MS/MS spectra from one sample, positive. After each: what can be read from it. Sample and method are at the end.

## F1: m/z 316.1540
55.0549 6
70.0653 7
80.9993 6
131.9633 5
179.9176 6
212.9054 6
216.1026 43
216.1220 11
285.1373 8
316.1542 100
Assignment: The ion is C18H22NO4+. It comes off at 1.3 min.

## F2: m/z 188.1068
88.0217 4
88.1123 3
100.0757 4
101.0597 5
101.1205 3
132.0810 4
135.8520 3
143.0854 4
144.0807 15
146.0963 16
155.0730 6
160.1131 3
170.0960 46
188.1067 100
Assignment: The ion is C12H14NO+. It comes off at 1.5 min.

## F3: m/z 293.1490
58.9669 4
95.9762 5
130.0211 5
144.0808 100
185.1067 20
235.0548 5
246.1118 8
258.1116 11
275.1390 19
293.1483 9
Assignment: Ion C15H21N2O4+, likely [M+H]+ of C15H20N2O4; structure open. It comes off at 1.7 min.
Possible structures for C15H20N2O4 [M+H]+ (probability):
- 2-[2-(1H-indol-3-yl)ethylamino]oxane-3,4,5-triol, OC1COC(NCCc2c[nH]c3ccccc23)C(O)C1O (0.08)
- OCC(O)C(O)C(O)C1NCCc2c1[nH]c1ccccc21 (in silico) (0.08)
- not listed (0.84)

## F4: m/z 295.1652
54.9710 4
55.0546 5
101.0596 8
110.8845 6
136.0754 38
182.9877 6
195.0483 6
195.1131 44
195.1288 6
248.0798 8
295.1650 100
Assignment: The ion is C15H23N2O4+. It comes off at 2.0 min.

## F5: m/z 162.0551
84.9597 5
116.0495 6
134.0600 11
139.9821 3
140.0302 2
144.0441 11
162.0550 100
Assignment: The ion is C9H8NO2+. It comes off at 2.0 min.

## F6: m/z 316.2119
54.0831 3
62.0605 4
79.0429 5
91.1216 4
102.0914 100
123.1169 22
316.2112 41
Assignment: Ion C16H30NO5+, likely [M+H]+ of C16H29NO5; structure open. It comes off at 2.1 min.
Possible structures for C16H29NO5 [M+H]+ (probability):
- COC(=O)CCC(=O)OCCN1C(C)(C)CC(O)CC1(C)C (0.10)
- CC1(C)CC(OC(=O)CCCC(=O)O)CC(C)(C)N1CCO (in silico) (0.04)
- COC(=O)CCC(=O)OC1CC(C)(C)N(CCO)C(C)(C)C1 (in silico) (0.04)
- not listed (0.82)

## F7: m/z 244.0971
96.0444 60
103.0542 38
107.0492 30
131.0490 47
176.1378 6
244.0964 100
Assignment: The ion is C14H14NO3+. Likely class: Phenylpropanoic acids. It comes off at 2.2 min.
Possible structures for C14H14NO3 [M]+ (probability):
- 2-(3-hydroxypyridin-1-ium-1-yl)-3-phenylpropanoate, O=C(O)C(Cc1ccccc1)[n+]1cccc(O)c1 (0.30)
- not listed (0.70)

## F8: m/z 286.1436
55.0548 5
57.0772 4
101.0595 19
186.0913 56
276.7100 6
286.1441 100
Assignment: The ion is C17H20NO3+. It comes off at 2.2 min.

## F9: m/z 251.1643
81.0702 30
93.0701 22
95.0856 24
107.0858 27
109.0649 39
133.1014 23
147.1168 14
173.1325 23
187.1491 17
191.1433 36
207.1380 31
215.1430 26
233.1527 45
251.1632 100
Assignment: The ion is C15H23O3+. It comes off at 2.4 min.

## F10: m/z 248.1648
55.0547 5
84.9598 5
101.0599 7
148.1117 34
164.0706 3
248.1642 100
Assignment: The ion is C15H22NO2+. It comes off at 2.4 min.

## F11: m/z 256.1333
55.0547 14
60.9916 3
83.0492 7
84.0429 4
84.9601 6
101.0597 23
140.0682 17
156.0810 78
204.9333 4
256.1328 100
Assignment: Ion C16H18NO2+, likely [M]+ of C16H18NO2; structure open. Likely class: Pyridines and derivatives. It comes off at 2.5 min.
Possible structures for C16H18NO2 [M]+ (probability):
- O=C(O)CCCC[n+]1ccc(-c2ccccc2)cc1 (in silico) (0.18)
- O=C(O)CCCC[n+]1cccc(-c2ccccc2)c1 (in silico) (0.03)
- not listed (0.79)

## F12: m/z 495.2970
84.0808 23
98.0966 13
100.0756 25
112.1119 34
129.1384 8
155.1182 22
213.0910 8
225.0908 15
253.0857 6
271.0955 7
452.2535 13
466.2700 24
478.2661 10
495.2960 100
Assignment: Ion C28H39N4O4+, likely [M+H]+ of C28H38N4O4; structure open. Likely class: Macrolactams. It comes off at 2.5 min.
Possible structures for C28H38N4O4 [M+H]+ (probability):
- O=C1CC2NCCCNCCCCN(CCCN1)C(=O)CCc1ccc(O)c(c1)Oc1ccc2cc1 (in silico) (0.17)
- O=C1CC2NCCCNCCCCN(CCCN1)C(=O)C(Cc1ccc(O)cc1)c1cc2ccc1O (in silico) (0.03)
- not listed (0.80)

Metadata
Source: Rattus
Instrument: Q Exactive
Preparation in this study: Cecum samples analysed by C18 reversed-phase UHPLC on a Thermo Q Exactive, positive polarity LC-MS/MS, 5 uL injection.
Material: cecum
Method: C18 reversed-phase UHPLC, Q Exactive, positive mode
Title: SEED - Rat Cecum
